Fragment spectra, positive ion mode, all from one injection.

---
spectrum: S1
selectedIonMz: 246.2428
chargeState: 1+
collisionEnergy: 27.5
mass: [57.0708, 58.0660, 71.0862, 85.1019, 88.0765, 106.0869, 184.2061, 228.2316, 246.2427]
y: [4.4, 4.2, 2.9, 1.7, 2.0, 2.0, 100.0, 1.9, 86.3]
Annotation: Ion C14H32NO2+, likely [M+H]+ of C14H31NO2; structure open. (p = 0.93).
Fragment ions: m/z 57.0708 C4H9+ | m/z 58.0660 C3H8N+ | m/z 184.2061 C12H26N+ (loss of C2H6O2) | m/z 246.2427 C14H32NO2+ precursor

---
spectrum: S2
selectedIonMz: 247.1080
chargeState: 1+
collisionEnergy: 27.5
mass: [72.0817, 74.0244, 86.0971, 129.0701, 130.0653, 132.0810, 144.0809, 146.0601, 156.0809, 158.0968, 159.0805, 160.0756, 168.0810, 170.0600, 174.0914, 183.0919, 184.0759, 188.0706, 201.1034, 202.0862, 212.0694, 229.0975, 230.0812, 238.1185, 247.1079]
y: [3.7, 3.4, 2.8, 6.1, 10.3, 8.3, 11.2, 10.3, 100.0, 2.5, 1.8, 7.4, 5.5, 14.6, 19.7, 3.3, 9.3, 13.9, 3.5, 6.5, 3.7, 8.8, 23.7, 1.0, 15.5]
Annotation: Ion C13H15N2O3+, likely [M+H]+ of C13H14N2O3; structure open. (p = 0.95).
Ranked candidates for C13H14N2O3 [M+H]+: O=C(O)C1Cc2c([nH]c3ccccc23)C(CO)N1: 0.43 | 2-amino-5-(1H-indol-3-yl)-4-oxopentanoic acid, NC(CC(=O)Cc1c[nH]c2ccccc12)C(=O)O: 0.04 | not listed: 0.53
Fragment ions: m/z 129.0701 C10H9+ | m/z 130.0653 C9H8N+ | m/z 132.0810 C9H10N+ | m/z 144.0809 C10H10N+ | m/z 146.0601 C9H8NO+ | m/z 156.0809 C11H10N+ (loss of C2H5NO3) | m/z 160.0756 C10H10NO+ (loss of C3H5NO2) | m/z 168.0810 C12H10N+ (loss of CH5NO3) | m/z 170.0600 C11H8NO+ (loss of C2H7NO2) | m/z 174.0914 C11H12NO+ (loss of C2H3NO2) | m/z 184.0759 C12H10NO+ (loss of CH5NO2) | m/z 188.0706 C11H10NO2+ (loss of C2H5NO) | m/z 202.0862 C12H12NO2+ (loss of CH3NO) | m/z 229.0975 C13H13N2O2+ (loss of H2O) | m/z 230.0812 C13H12NO3+ (loss of NH3) | m/z 247.1079 C13H15N2O3+ precursor

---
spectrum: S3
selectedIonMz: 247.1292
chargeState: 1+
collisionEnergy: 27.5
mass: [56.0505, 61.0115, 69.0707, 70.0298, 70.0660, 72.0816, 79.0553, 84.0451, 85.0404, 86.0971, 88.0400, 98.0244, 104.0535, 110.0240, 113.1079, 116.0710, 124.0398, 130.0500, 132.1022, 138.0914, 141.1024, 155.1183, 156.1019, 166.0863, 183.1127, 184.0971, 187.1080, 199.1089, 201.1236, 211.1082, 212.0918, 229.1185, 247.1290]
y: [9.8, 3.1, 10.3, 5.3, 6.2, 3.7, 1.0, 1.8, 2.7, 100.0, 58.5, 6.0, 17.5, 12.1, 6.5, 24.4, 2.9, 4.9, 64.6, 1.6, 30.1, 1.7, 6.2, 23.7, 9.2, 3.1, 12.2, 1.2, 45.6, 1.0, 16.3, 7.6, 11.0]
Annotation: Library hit: aspartylleucine; C10H18N2O5; [M+H]+; CC(C)CC(NC(=O)C(N)CC(=O)O)C(=O)O. Stereochemistry is not determined. Compound class: Organic acids and derivatives / Carboxylic acids and derivatives. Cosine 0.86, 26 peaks.
Fragment ions: m/z 56.0505 C3H6N+ | m/z 69.0707 C5H9+ | m/z 70.0298 C3H4NO+ | m/z 70.0660 C4H8N+ | m/z 72.0816 C4H10N+ | m/z 84.0451 C4H6NO+ | m/z 85.0404 C3H5N2O+ | m/z 86.0971 C5H12N+ | m/z 88.0400 C3H6NO2+ | m/z 98.0244 C4H4NO2+ | m/z 110.0240 C5H4NO2+ | m/z 113.1079 C6H13N2+ | m/z 116.0710 C5H10NO2+ | m/z 124.0398 C6H6NO2+ | m/z 132.1022 C6H14NO2+ | m/z 141.1024 C7H13N2O+ | m/z 155.1183 C8H15N2O+ (loss of C2H4O4) | m/z 156.1019 C8H14NO2+ (loss of C2H5NO3) | m/z 166.0863 C9H12NO2+ (loss of CH7NO3) | m/z 183.1127 C9H15N2O2+ (loss of CH2O2 + H2O) | m/z 184.0971 C9H14NO3+ (loss of CH5NO2) | m/z 187.1080 C8H15N2O3+ (loss of C2H4O2) | m/z 201.1236 C9H17N2O3+ (loss of CH2O2) | m/z 212.0918 C10H14NO4+ (loss of H2O + NH3) | m/z 229.1185 C10H17N2O4+ (loss of H2O) | m/z 247.1290 C10H19N2O5+ precursor

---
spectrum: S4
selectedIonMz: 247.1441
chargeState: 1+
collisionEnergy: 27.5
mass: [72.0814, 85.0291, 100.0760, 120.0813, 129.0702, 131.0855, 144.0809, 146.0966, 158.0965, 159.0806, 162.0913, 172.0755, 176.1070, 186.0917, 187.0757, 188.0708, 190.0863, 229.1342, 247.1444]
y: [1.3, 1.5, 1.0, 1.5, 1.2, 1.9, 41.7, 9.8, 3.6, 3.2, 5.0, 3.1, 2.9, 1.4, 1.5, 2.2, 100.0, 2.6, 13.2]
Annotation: The ion is C14H19N2O2+. (p = 0.99).
Fragment ions: m/z 144.0809 C10H10N+ | m/z 146.0966 C10H12N+ | m/z 162.0913 C10H12NO+ (loss of C4H7NO) | m/z 190.0863 C11H12NO2+ (loss of C3H7N) | m/z 247.1444 C14H19N2O2+ precursor

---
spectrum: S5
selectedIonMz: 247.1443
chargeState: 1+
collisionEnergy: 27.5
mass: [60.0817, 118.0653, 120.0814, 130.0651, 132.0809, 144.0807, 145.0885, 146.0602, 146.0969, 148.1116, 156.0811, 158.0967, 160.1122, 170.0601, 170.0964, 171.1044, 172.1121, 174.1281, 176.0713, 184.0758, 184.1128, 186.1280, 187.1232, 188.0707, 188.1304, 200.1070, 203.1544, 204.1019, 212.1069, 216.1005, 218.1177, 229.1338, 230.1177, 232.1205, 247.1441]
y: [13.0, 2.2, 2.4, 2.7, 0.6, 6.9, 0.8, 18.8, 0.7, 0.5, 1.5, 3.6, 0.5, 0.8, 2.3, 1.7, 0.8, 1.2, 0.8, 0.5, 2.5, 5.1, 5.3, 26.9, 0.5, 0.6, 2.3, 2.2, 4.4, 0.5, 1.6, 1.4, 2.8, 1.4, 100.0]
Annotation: The ion is C14H19N2O2+. (p = 1.00).
Fragment ions: m/z 60.0817 C3H10N+ | m/z 118.0653 C8H8N+ | m/z 120.0814 C8H10N+ | m/z 130.0651 C9H8N+ | m/z 144.0807 C10H10N+ | m/z 146.0602 C9H8NO+ | m/z 156.0811 C11H10N+ (loss of C3H9NO2) | m/z 158.0967 C11H12N+ (loss of C3H7NO2) | m/z 170.0964 C12H12N+ (loss of C2H7NO2) | m/z 174.1281 C12H16N+ (loss of C2H3NO2) | m/z 184.1128 C13H14N+ (loss of CH5NO2) | m/z 186.1280 C13H16N+ (loss of CH3NO2) | m/z 187.1232 C12H15N2+ (loss of C2H4O2) | m/z 188.0707 C11H10NO2+ (loss of C3H9N) | m/z 203.1544 C13H19N2+ (loss of CO2) | m/z 204.1019 C12H14NO2+ (loss of C2H5N) | m/z 212.1069 C14H14NO+ (loss of H2O + NH3) | m/z 218.1177 C13H16NO2+ (loss of CH3N) | m/z 229.1338 C14H17N2O+ (loss of H2O) | m/z 230.1177 C14H16NO2+ (loss of NH3) | m/z 247.1441 C14H19N2O2+ precursor

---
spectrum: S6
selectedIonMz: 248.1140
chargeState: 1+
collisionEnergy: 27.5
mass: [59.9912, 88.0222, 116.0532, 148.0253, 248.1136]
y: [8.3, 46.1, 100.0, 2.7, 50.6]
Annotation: Ion C11H22NOS2+, likely [M+H]+ of C11H21NOS2; structure open. (p = 0.91).
Ranked candidates for C11H21NOS2 [M+H]+: 2-(3-methyloxetan-3-yl)ethyl N,N-diethylcarbamodithioate, CCN(CC)C(=S)SCCC1(C)COC1: 0.37 | (2-hydroxycyclohexyl) N,N-diethylcarbamodithioate, CCN(CC)C(=S)SC1CCCCC1O: 0.13 | (4-methyl-3-oxopentyl) N,N-diethylcarbamodithioate, CCN(CC)C(=S)SCCC(=O)C(C)C: 0.07 | not listed: 0.43
Fragment ions: m/z 59.9912 CH2NS+ | m/z 88.0222 C3H6NS+ | m/z 116.0532 C5H10NS+ | m/z 248.1136 C11H22NOS2+ precursor

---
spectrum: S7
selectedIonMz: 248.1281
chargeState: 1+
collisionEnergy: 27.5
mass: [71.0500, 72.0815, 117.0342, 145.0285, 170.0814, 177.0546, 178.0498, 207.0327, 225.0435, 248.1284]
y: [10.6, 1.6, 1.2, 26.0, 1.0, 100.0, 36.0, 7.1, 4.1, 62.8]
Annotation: The ion is C14H18NO3+. (p = 0.99).
Ranked candidates for C14H17NO3 [M+H]+: COc1cc(C=CC(=O)N2CCCC2)ccc1O: 0.48 | not listed: 0.52
Fragment ions: m/z 71.0500 C4H7O+ | m/z 145.0285 C9H5O2+ | m/z 177.0546 C10H9O3+ (loss of C4H9N) | m/z 178.0498 C9H8NO3+ (loss of C5H10) | m/z 248.1284 C14H18NO3+ precursor

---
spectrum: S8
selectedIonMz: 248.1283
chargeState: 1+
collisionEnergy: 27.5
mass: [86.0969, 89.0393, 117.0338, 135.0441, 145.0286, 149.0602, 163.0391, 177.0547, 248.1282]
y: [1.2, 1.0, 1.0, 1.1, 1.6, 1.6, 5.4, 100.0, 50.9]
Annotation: The ion is C14H18NO3+. Likely class: Cinnamic acids and derivatives. (p = 1.00).
Fragment ions: m/z 163.0391 C9H7O3+ (loss of C5H11N) | m/z 177.0547 C10H9O3+ (loss of C4H9N) | m/z 248.1282 C14H18NO3+ precursor

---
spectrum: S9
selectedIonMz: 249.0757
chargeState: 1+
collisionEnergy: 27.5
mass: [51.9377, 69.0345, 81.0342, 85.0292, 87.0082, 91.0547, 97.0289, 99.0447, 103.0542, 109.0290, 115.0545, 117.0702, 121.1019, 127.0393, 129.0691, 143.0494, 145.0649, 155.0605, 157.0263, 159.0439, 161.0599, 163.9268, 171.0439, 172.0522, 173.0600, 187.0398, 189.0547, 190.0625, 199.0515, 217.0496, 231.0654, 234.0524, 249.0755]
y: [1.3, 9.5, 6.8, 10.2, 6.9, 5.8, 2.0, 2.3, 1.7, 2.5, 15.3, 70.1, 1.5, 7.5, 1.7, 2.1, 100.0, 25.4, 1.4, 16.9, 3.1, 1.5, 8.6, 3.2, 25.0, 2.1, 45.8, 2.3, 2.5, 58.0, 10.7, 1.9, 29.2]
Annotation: Ion C13H13O5+, likely [M+H]+ of C13H12O5; structure open. (p = 0.80).
Fragment ions: m/z 69.0345 C4H5O+ | m/z 81.0342 C5H5O+ | m/z 85.0292 C4H5O2+ | m/z 87.0082 C3H3O3+ | m/z 91.0547 C7H7+ | m/z 115.0545 C9H7+ | m/z 117.0702 C9H9+ | m/z 127.0393 C6H7O3+ | m/z 145.0649 C10H9O+ | m/z 159.0439 C10H7O2+ (loss of C3H6O3) | m/z 171.0439 C11H7O2+ (loss of C2H6O3) | m/z 173.0600 C11H9O2+ (loss of C2H4O3) | m/z 189.0547 C11H9O3+ (loss of C2H4O2) | m/z 217.0496 C12H9O4+ (loss of CH4O) | m/z 231.0654 C13H11O4+ (loss of H2O) | m/z 249.0755 C13H13O5+ precursor

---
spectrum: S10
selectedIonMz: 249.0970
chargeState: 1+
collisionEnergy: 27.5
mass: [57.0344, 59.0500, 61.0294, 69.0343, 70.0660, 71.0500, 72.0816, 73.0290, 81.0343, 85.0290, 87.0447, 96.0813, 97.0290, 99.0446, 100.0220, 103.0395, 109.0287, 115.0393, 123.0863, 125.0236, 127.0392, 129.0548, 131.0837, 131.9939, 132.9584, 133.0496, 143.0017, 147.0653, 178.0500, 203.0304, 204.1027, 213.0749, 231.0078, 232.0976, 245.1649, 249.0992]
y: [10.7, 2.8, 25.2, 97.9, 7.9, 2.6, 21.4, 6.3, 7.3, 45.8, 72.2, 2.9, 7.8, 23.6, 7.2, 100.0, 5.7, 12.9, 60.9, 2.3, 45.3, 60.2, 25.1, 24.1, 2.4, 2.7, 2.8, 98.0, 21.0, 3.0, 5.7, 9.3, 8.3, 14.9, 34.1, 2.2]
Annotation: The ion is C10H17O7+. (p = 0.99).
Fragment ions: m/z 57.0344 C3H5O+ | m/z 61.0294 C2H5O2+ | m/z 69.0343 C4H5O+ | m/z 73.0290 C3H5O2+ | m/z 81.0343 C5H5O+ | m/z 85.0290 C4H5O2+ | m/z 87.0447 C4H7O2+ | m/z 97.0290 C5H5O2+ | m/z 99.0446 C5H7O2+ | m/z 103.0395 C4H7O3+ | m/z 109.0287 C6H5O2+ | m/z 115.0393 C5H7O3+ | m/z 127.0392 C6H7O3+ | m/z 129.0548 C6H9O3+ | m/z 147.0653 C6H11O4+ | m/z 249.0992 C10H17O7+ precursor

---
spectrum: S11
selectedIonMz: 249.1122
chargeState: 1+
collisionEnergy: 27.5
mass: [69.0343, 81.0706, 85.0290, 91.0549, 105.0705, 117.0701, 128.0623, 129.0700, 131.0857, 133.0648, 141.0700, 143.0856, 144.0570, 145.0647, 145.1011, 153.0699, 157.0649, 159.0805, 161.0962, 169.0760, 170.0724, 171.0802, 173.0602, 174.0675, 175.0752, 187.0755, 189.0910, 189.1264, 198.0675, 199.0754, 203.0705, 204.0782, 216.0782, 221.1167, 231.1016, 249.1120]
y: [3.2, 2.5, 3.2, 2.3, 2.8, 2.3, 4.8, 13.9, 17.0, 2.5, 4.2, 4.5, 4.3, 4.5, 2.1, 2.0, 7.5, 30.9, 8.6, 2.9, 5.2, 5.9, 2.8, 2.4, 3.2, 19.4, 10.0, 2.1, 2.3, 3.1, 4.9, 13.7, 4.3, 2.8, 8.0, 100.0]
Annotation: The ion is C14H17O4+. (p = 1.00).
Fragment ions: m/z 69.0343 C4H5O+ | m/z 81.0706 C6H9+ | m/z 85.0290 C4H5O2+ | m/z 91.0549 C7H7+ | m/z 105.0705 C8H9+ | m/z 117.0701 C9H9+ | m/z 128.0623 C10H8+• | m/z 129.0700 C10H9+ | m/z 131.0857 C10H11+ | m/z 133.0648 C9H9O+ | m/z 141.0700 C11H9+ | m/z 143.0856 C11H11+ | m/z 144.0570 C10H8O+• | m/z 145.0647 C10H9O+ | m/z 145.1011 C11H13+ | m/z 153.0699 C12H9+ (loss of C2H8O4) | m/z 157.0649 C11H9O+ (loss of C3H8O3) | m/z 159.0805 C11H11O+ (loss of C3H6O3) | m/z 161.0962 C11H13O+ (loss of C3H4O3) | m/z 170.0724 C12H10O+• | m/z 171.0802 C12H11O+ (loss of C2H6O3) | m/z 173.0602 C11H9O2+ (loss of C3H8O2) | m/z 175.0752 C11H11O2+ (loss of C3H6O2) | m/z 187.0755 C12H11O2+ (loss of C2H6O2) | m/z 189.0910 C12H13O2+ (loss of C2H4O2) | m/z 199.0754 C13H11O2+ (loss of CH6O2) | m/z 203.0705 C12H11O3+ (loss of C2H6O) | m/z 204.0782 C12H12O3+• | m/z 216.0782 C13H12O3+• | m/z 221.1167 C13H17O3+ (loss of CO) | m/z 231.1016 C14H15O3+ (loss of H2O) | m/z 249.1120 C14H17O4+ precursor

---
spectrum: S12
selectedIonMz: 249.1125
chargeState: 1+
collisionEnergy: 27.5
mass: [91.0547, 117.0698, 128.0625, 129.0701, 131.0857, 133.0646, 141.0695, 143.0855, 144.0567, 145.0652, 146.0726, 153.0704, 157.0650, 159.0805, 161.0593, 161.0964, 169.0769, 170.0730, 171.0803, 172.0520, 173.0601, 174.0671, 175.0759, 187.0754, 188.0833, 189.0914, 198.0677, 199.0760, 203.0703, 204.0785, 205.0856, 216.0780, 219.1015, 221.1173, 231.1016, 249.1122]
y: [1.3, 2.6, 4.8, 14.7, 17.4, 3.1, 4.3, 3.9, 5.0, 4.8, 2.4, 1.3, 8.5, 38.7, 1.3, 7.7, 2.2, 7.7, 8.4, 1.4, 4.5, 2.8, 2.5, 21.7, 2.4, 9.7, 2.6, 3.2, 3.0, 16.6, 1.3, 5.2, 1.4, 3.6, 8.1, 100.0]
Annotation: The ion is C14H17O4+. (p = 1.00).
Fragment ions: m/z 117.0698 C9H9+ | m/z 128.0625 C10H8+• | m/z 129.0701 C10H9+ | m/z 131.0857 C10H11+ | m/z 133.0646 C9H9O+ | m/z 141.0695 C11H9+ | m/z 143.0855 C11H11+ | m/z 144.0567 C10H8O+• | m/z 145.0652 C10H9O+ | m/z 157.0650 C11H9O+ (loss of C3H8O3) | m/z 159.0805 C11H11O+ (loss of C3H6O3) | m/z 161.0964 C11H13O+ (loss of C3H4O3) | m/z 170.0730 C12H10O+• | m/z 171.0803 C12H11O+ (loss of C2H6O3) | m/z 173.0601 C11H9O2+ (loss of C3H8O2) | m/z 175.0759 C11H11O2+ (loss of C3H6O2) | m/z 187.0754 C12H11O2+ (loss of C2H6O2) | m/z 189.0914 C12H13O2+ (loss of C2H4O2) | m/z 199.0760 C13H11O2+ (loss of CH6O2) | m/z 203.0703 C12H11O3+ (loss of C2H6O) | m/z 204.0785 C12H12O3+• | m/z 216.0780 C13H12O3+• | m/z 221.1173 C13H17O3+ (loss of CO) | m/z 231.1016 C14H15O3+ (loss of H2O) | m/z 249.1122 C14H17O4+ precursor

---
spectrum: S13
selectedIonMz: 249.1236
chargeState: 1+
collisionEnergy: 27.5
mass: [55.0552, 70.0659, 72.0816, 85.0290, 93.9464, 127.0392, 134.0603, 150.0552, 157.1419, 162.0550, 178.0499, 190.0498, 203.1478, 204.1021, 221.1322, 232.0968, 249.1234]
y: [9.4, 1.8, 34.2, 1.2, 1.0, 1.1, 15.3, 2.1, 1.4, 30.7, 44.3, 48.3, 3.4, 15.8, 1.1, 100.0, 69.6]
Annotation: Ion C13H17N2O3+, likely [M+H]+ of C13H16N2O3; structure open. (p = 0.79).
Fragment ions: m/z 55.0552 C4H7+ | m/z 72.0816 C4H10N+ | m/z 134.0603 C8H8NO+ | m/z 162.0550 C9H8NO2+ (loss of C4H9NO) | m/z 178.0499 C9H8NO3+ (loss of C4H9N) | m/z 190.0498 C10H8NO3+ (loss of C3H9N) | m/z 204.1021 C12H14NO2+ (loss of CH3NO) | m/z 232.0968 C13H14NO3+ (loss of NH3) | m/z 249.1234 C13H17N2O3+ precursor

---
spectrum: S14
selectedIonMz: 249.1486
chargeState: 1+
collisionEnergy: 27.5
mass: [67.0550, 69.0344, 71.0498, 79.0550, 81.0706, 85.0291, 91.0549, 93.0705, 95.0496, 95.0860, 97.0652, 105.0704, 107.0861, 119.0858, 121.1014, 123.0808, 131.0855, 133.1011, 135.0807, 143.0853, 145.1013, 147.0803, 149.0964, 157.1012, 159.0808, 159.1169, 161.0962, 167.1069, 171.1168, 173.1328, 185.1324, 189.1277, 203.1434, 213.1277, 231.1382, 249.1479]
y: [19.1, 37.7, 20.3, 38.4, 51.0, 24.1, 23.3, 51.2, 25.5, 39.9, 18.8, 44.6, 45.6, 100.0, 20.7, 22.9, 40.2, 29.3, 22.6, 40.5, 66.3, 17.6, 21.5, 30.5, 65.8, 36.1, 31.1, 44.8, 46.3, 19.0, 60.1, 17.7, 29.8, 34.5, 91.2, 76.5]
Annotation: Ion C15H21O3+, likely [M+H]+ of C15H20O3; structure open. (p = 0.91).
Fragment ions: m/z 67.0550 C5H7+ | m/z 69.0344 C4H5O+ | m/z 71.0498 C4H7O+ | m/z 79.0550 C6H7+ | m/z 81.0706 C6H9+ | m/z 85.0291 C4H5O2+ | m/z 91.0549 C7H7+ | m/z 93.0705 C7H9+ | m/z 95.0496 C6H7O+ | m/z 95.0860 C7H11+ | m/z 97.0652 C6H9O+ | m/z 105.0704 C8H9+ | m/z 107.0861 C8H11+ | m/z 119.0858 C9H11+ | m/z 121.1014 C9H13+ | m/z 123.0808 C8H11O+ | m/z 131.0855 C10H11+ | m/z 133.1011 C10H13+ | m/z 135.0807 C9H11O+ | m/z 143.0853 C11H11+ | m/z 145.1013 C11H13+ | m/z 147.0803 C10H11O+ | m/z 149.0964 C10H13O+ | m/z 157.1012 C12H13+ (loss of C3H8O3) | m/z 159.0808 C11H11O+ (loss of C4H10O2) | m/z 159.1169 C12H15+ (loss of C3H6O3) | m/z 161.0962 C11H13O+ (loss of C4H8O2) | m/z 167.1069 C10H15O2+ (loss of C5H6O) | m/z 171.1168 C13H15+ (loss of C2H6O3) | m/z 173.1328 C13H17+ (loss of C2H4O3) | m/z 185.1324 C14H17+ (loss of CH2O2 + H2O) | m/z 189.1277 C13H17O+ (loss of C2H4O2) | m/z 203.1434 C14H19O+ (loss of CH2O2) | m/z 213.1277 C15H17O+ (loss of 2 H2O) | m/z 231.1382 C15H19O2+ (loss of H2O) | m/z 249.1479 C15H21O3+ precursor

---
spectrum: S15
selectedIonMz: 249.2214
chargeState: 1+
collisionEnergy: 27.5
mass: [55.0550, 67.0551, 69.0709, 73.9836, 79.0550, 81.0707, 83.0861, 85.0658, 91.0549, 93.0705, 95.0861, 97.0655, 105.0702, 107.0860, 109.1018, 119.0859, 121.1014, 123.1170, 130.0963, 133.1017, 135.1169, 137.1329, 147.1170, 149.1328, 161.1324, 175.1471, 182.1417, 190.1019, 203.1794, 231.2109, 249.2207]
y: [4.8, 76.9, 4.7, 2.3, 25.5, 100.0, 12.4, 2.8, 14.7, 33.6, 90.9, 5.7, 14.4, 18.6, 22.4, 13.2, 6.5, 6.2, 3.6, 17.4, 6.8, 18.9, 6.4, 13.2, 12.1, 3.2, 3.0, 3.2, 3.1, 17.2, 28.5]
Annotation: The ion is C17H29O+. (p = 1.00).
Fragment ions: m/z 55.0550 C4H7+ | m/z 67.0551 C5H7+ | m/z 69.0709 C5H9+ | m/z 79.0550 C6H7+ | m/z 81.0707 C6H9+ | m/z 83.0861 C6H11+ | m/z 91.0549 C7H7+ | m/z 93.0705 C7H9+ | m/z 95.0861 C7H11+ | m/z 97.0655 C6H9O+ | m/z 105.0702 C8H9+ | m/z 107.0860 C8H11+ | m/z 109.1018 C8H13+ | m/z 119.0859 C9H11+ | m/z 121.1014 C9H13+ | m/z 123.1170 C9H15+ | m/z 133.1017 C10H13+ | m/z 135.1169 C10H15+ | m/z 137.1329 C10H17+ | m/z 147.1170 C11H15+ | m/z 149.1328 C11H17+ | m/z 161.1324 C12H17+ (loss of C5H12O) | m/z 231.2109 C17H27+ (loss of H2O) | m/z 249.2207 C17H29O+ precursor

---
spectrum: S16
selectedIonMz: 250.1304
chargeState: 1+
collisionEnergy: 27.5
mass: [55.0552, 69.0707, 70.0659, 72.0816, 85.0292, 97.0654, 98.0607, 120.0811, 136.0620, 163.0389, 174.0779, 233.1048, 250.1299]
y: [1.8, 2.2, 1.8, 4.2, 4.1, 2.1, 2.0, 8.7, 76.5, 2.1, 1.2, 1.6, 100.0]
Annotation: Ion C11H16N5O2+, likely [M+H]+ of C11H15N5O2; structure open. (p = 0.92).
Fragment ions: m/z 72.0816 C4H10N+ | m/z 85.0292 C4H5O2+ | m/z 120.0811 C8H10N+ | m/z 136.0620 C5H6N5+ | m/z 250.1299 C11H16N5O2+ precursor

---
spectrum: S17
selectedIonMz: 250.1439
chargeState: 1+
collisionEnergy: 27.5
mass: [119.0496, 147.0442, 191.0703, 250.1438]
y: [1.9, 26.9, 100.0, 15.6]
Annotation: The ion is C14H20NO3+. (p = 0.99).
Fragment ions: m/z 147.0442 C9H7O2+ | m/z 191.0703 C11H11O3+ (loss of C3H9N) | m/z 250.1438 C14H20NO3+ precursor

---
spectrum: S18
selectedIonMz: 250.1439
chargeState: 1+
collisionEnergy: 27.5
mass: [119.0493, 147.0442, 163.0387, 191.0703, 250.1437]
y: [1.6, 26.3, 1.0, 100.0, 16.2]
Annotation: The ion is C14H20NO3+. (p = 0.99).
Fragment ions: m/z 147.0442 C9H7O2+ | m/z 191.0703 C11H11O3+ (loss of C3H9N) | m/z 250.1437 C14H20NO3+ precursor

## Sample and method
Organism listed for the study: Selaginella moellendorffii
Instrument: Q Exactive
Study: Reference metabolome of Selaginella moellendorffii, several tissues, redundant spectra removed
